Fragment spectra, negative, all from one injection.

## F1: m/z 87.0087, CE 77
Mz=41.003; I=11; label=C2HO-
Mz=41.015; I=7
Mz=41.999; I=5
Mz=43.019; I=5; label=C2H3O-
Mz=43.030; I=5
Mz=51.077; I=3
Mz=59.014; I=5; label=C2H3O2-
Mz=87.009; I=100; label=C3H3O3- precursor
Assignment: Ion formula C3H3O3-; adduct and structure open. Estimated probability 0.95. Observed at 5.0 min.

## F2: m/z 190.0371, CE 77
Mz=50.004; I=5; label=C3N-
Mz=61.988; I=5
Mz=66.010; I=15
Mz=68.014; I=6; label=C3H2NO-
Mz=119.037; I=19; label=C5H3N4-
Mz=120.021; I=6
Mz=144.046; I=12
Mz=147.031; I=96
Mz=148.015; I=13
Mz=190.037; I=100; label=C7H4N5O2- precursor
Assignment: Ion formula C7H4N5O2-; adduct and structure open. Class: Pteridines and derivatives. Estimated probability 1.00. Observed at 5.0 min.

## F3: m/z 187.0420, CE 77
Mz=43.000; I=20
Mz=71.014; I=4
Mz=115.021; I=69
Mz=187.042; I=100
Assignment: Unassigned. Observed at 5.0 min.

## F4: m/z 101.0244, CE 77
Mz=43.919; I=5
Mz=55.019; I=11; label=C3H3O-
Mz=57.035; I=48; label=C3H5O-
Mz=59.014; I=10; label=C2H3O2-
Mz=71.014; I=13; label=C3H3O2-
Mz=73.030; I=10; label=C3H5O2-
Mz=101.024; I=100; label=C4H5O3- precursor
Assignment: Ion formula C4H5O3-; adduct and structure open. Estimated probability 1.00. Observed at 5.0 min.

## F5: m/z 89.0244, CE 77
Mz=41.003; I=3; label=C2HO-
Mz=43.019; I=17; label=C2H3O-
Mz=59.014; I=1
Mz=71.014; I=1; label=C3H3O2-
Mz=87.009; I=1
Mz=89.024; I=100; label=C3H5O3- precursor
Assignment: Ion formula C3H5O3-; adduct and structure open. Estimated probability 1.00. Observed at 5.0 min.

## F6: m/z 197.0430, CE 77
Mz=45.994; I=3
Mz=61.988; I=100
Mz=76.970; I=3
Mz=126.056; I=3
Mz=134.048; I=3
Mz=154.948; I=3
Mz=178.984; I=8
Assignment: Unknown. Observed at 5.1 min.

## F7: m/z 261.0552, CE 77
Mz=74.025; I=72; label=C2H4NO2-
Mz=87.056; I=48; label=C3H7N2O-
Mz=99.056; I=49; label=C4H7N2O-
Mz=112.041; I=38; label=C5H6NO2-
Mz=113.036; I=36; label=C4H5N2O2-
Mz=140.072; I=54; label=C7H10NO2-
Mz=155.083; I=100; label=C7H11N2O2-
Mz=165.067; I=80; label=C8H9N2O2-
Mz=183.078; I=82; label=C8H11N2O3-
Mz=227.068; I=58; label=C9H11N2O5-
Assignment: Ion formula C9H13N2O5S-; adduct and structure open. Class: Carboxylic acids and derivatives. Estimated probability 1.00. Observed at 5.1 min.

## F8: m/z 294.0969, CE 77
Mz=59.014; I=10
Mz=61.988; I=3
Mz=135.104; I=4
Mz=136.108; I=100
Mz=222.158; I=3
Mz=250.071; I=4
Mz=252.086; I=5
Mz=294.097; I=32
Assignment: Not annotated. Observed at 5.1 min.

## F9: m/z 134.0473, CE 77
Mz=65.015; I=2; label=C3HN2-
Mz=92.025; I=3; label=C4H2N3-
Mz=107.036; I=11; label=C4H3N4-
Mz=134.047; I=100; label=C5H4N5- precursor
Assignment: Best structure, with high confidence: Adenine, Nc1nc[nH]c2ncnc1-2 (C5H5N5, [M-H]-). Estimated probability 0.95. Observed at 5.1 min.
Candidates for C5H5N5 [M-H]-, with the chance of each: Adenine, Nc1nc[nH]c2ncnc1-2 95%; something else 5%

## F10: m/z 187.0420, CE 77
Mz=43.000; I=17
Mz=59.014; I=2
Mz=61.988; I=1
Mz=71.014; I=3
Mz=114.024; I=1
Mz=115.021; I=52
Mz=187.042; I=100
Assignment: No confident match or formula. Observed at 5.1 min.

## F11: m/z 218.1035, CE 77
Mz=59.014; I=3; label=C2H3O2- acetate or sugar cross-ring ion
Mz=71.014; I=12; label=C3H3O2-
Mz=71.050; I=10; label=C4H7O-
Mz=88.040; I=100; label=C3H6NO2-
Mz=99.045; I=4; label=C5H7O2-
Mz=116.072; I=3; label=C5H10NO2-
Mz=136.108; I=8
Mz=146.082; I=62; label=C6H12NO3-
Mz=218.103; I=26; label=C9H16NO5- precursor
Assignment: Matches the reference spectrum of pantothenic acid. Formula C9H17NO5, ion [M-H]-, structure CC(C)(CO)C(O)C(=O)NCCC(=O)O. Compound class: Organic oxygen compounds > Organooxygen compounds. Observed at 5.1 min.

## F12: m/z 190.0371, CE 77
Mz=45.957; I=3
Mz=50.004; I=4; label=C3N-
Mz=61.988; I=4
Mz=66.010; I=8
Mz=92.026; I=4; label=C4H2N3-
Mz=119.036; I=13; label=C5H3N4-
Mz=144.021; I=5
Mz=147.031; I=81
Mz=148.015; I=7
Mz=190.037; I=100; label=C7H4N5O2- precursor
Assignment: Ion formula C7H4N5O2-; adduct and structure open. Class: Pteridines and derivatives. Estimated probability 1.00. Observed at 5.1 min.

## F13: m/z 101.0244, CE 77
Mz=55.019; I=10; label=C3H3O-
Mz=57.035; I=46; label=C3H5O-
Mz=59.014; I=8; label=C2H3O2-
Mz=66.053; I=7
Mz=71.014; I=17; label=C3H3O2-
Mz=73.030; I=12; label=C3H5O2-
Mz=87.014; I=6
Mz=101.024; I=100; label=C4H5O3- precursor
Assignment: Ion formula C4H5O3-; adduct and structure open. Estimated probability 1.00. Observed at 5.1 min.

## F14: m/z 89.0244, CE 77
Mz=41.003; I=4; label=C2HO-
Mz=43.019; I=19; label=C2H3O-
Mz=59.014; I=1
Mz=71.014; I=1; label=C3H3O2-
Mz=87.009; I=1
Mz=89.024; I=100; label=C3H5O3- precursor
Assignment: Ion formula C3H5O3-; adduct and structure open. May be an in-source fragment. Estimated probability 1.00. Observed at 5.1 min.

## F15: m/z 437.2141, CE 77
Mz=71.014; I=7; label=C3H3O2-
Mz=71.050; I=4
Mz=88.040; I=72; label=C3H6NO2-
Mz=146.082; I=37; label=C6H12NO3-
Mz=218.103; I=100; label=C9H16NO5-
Assignment: Ion formula C18H33N2O10-; adduct and structure open. Class: Organooxygen compounds. Estimated probability 1.00. Observed at 5.1 min.

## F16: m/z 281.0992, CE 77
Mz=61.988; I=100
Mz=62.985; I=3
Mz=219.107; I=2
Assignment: Tentative composition C9H17N2O8-. Estimated probability 0.51. Observed at 5.1 min.

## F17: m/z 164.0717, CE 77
Mz=72.009; I=40; label=C2H2NO2-
Mz=119.050; I=3
Mz=134.024; I=6
Mz=147.045; I=100; label=C9H7O2-
Mz=164.072; I=72; label=C9H10NO2- precursor
Assignment: Best structure, with high confidence: Phenylalanine, NC(Cc1ccccc1)C(=O)O (C9H11NO2, [M-H]-). Class: Carboxylic acids and derivatives. Estimated probability 0.97. Observed at 5.1 min.
Candidates for C9H11NO2 [M-H]-, with the chance of each: Phenylalanine, NC(Cc1ccccc1)C(=O)O 97%; something else 3%

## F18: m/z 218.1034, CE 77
Mz=61.988; I=31
Mz=71.014; I=17; label=C3H3O2-
Mz=71.050; I=12; label=C4H7O-
Mz=73.018; I=7
Mz=88.040; I=100; label=C3H6NO2-
Mz=89.044; I=30
Mz=90.045; I=47
Mz=146.083; I=37; label=C6H12NO3-
Mz=147.086; I=18
Mz=148.087; I=56
Assignment: Ion formula C9H16NO5-; adduct and structure open. Class: Organooxygen compounds. Estimated probability 1.00. Observed at 5.2 min.

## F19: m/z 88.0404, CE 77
Mz=41.003; I=10; label=C2HO-
Mz=43.019; I=61; label=C2H3O-
Mz=59.014; I=4; label=C2H3O2-
Mz=71.014; I=5; label=C3H3O2-
Mz=88.040; I=100; label=C3H6NO2- precursor
Assignment: Ion formula C3H6NO2-; adduct and structure open. May be an in-source fragment. Estimated probability 1.00. Observed at 5.2 min.

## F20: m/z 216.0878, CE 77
Mz=59.014; I=70; label=C2H3O2-
Mz=60.997; I=2
Mz=61.988; I=2
Mz=72.009; I=29; label=C2H2NO2-
Mz=98.025; I=12; label=C4H4NO2-
Mz=100.040; I=5; label=C4H6NO2-
Mz=126.905; I=2
Mz=144.030; I=100; label=C5H6NO4-
Mz=174.993; I=22
Mz=216.089; I=2; label=C9H14NO5- precursor
Assignment: C9H14NO5-; most likely C9H15NO5 as [M-H]-. No structure assigned. Estimated probability 0.94. Observed at 5.2 min.

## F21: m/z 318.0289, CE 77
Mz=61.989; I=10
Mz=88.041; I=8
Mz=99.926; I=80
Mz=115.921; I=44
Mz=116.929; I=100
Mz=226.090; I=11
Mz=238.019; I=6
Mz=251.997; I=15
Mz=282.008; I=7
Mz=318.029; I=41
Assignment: Unassigned. Observed at 5.2 min.

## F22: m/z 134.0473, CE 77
Mz=65.015; I=2; label=C3HN2-
Mz=68.026; I=1
Mz=92.025; I=3; label=C4H2N3-
Mz=107.036; I=11; label=C4H3N4-
Mz=134.047; I=100; label=C5H4N5- precursor
Assignment: Ion formula C5H4N5-; adduct and structure open. Estimated probability 1.00. Observed at 5.2 min.

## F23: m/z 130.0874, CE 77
Mz=58.030; I=2; label=C2H4NO-
Mz=75.064; I=1
Mz=76.957; I=1
Mz=86.025; I=11; label=C3H4NO2-
Mz=87.027; I=1
Mz=88.040; I=1; label=C3H6NO2-
Mz=104.860; I=1
Mz=130.088; I=100; label=C6H12NO2- precursor
Assignment: C6H12NO2-; most likely C6H13NO2 as [M-H]-. No structure assigned. Class: Carboxylic acids and derivatives. Estimated probability 0.97. Observed at 5.2 min.

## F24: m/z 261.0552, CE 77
Mz=74.025; I=84; label=C2H4NO2-
Mz=87.057; I=43; label=C3H7N2O-
Mz=99.057; I=66; label=C4H7N2O-
Mz=112.041; I=55; label=C5H6NO2-
Mz=113.036; I=50; label=C4H5N2O2-
Mz=140.072; I=57; label=C7H10NO2-
Mz=155.083; I=100; label=C7H11N2O2-
Mz=165.067; I=79; label=C8H9N2O2-
Mz=183.078; I=94; label=C8H11N2O3-
Mz=227.068; I=78; label=C9H11N2O5-
Assignment: C9H13N2O5S-; most likely C9H14N2O5S as [M-H]-. No structure assigned. Class: Carboxylic acids and derivatives. Estimated probability 0.96. Observed at 5.2 min.
Candidates for C9H14N2O5S [M-H]-, with the chance of each: O=CCCC(=O)NC(CS)C(=O)NCC(=O)O (in silico) 18%; something else 82%

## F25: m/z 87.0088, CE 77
Mz=41.003; I=11; label=C2HO-
Mz=43.019; I=11; label=C2H3O-
Mz=55.956; I=4
Mz=59.014; I=4; label=C2H3O2-
Mz=60.064; I=4
Mz=80.044; I=5
Mz=87.009; I=100; label=C3H3O3- precursor
Assignment: Ion formula C3H3O3-; adduct and structure open. Estimated probability 1.00. Observed at 5.2 min.

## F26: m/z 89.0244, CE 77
Mz=41.003; I=3; label=C2HO-
Mz=43.019; I=18; label=C2H3O-
Mz=59.014; I=1
Mz=71.014; I=1; label=C3H3O2-
Mz=87.009; I=1
Mz=89.024; I=100; label=C3H5O3- precursor
Assignment: Ion formula C3H5O3-; adduct and structure open. May be an in-source fragment. Estimated probability 1.00. Observed at 5.2 min.

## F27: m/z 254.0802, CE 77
Mz=61.988; I=11
Mz=71.014; I=11; label=C3H3O2-
Mz=71.050; I=5; label=C4H7O-
Mz=88.040; I=100; label=C3H6NO2-
Mz=146.082; I=52; label=C6H12NO3-
Mz=218.103; I=99; label=C9H16NO5-
Assignment: Ion formula C9H17ClNO5-; adduct and structure open. Class: Organooxygen compounds. Estimated probability 1.00. Observed at 5.2 min.

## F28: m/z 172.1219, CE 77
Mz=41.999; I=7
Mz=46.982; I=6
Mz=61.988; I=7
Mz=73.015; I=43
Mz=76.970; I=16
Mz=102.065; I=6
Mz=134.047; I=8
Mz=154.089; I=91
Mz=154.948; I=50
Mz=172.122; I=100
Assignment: Unknown. Observed at 5.2 min.

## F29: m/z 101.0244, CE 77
Mz=42.924; I=6
Mz=55.019; I=10; label=C3H3O-
Mz=57.035; I=40; label=C3H5O-
Mz=71.014; I=23; label=C3H3O2-
Mz=73.030; I=7; label=C3H5O2-
Mz=83.014; I=8; label=C4H3O2-
Mz=97.100; I=6
Mz=101.025; I=100; label=C4H5O3- precursor
Assignment: Ion formula C4H5O3-; adduct and structure open. Estimated probability 1.00. Observed at 5.2 min.

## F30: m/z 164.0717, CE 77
Mz=72.009; I=47; label=C2H2NO2-
Mz=119.050; I=3
Mz=134.024; I=10
Mz=147.045; I=100; label=C9H7O2-
Mz=164.072; I=70; label=C9H10NO2- precursor
Assignment: Best structure, with high confidence: Phenylalanine, NC(Cc1ccccc1)C(=O)O (C9H11NO2, [M-H]-). Class: Carboxylic acids and derivatives. Estimated probability 0.96. Observed at 5.2 min.
Candidates for C9H11NO2 [M-H]-, with the chance of each: Phenylalanine, NC(Cc1ccccc1)C(=O)O 96%; something else 4%

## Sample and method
Sample origin: Mus musculus
MS platform: Thermo orbitrap exploris 240
Time: 6 h
Material: differentiated brown adipocytes
Genotype: MBC knockout
Treatment: 13C-labelled BCAA (Leu, Ile, Val) tracer
Sample: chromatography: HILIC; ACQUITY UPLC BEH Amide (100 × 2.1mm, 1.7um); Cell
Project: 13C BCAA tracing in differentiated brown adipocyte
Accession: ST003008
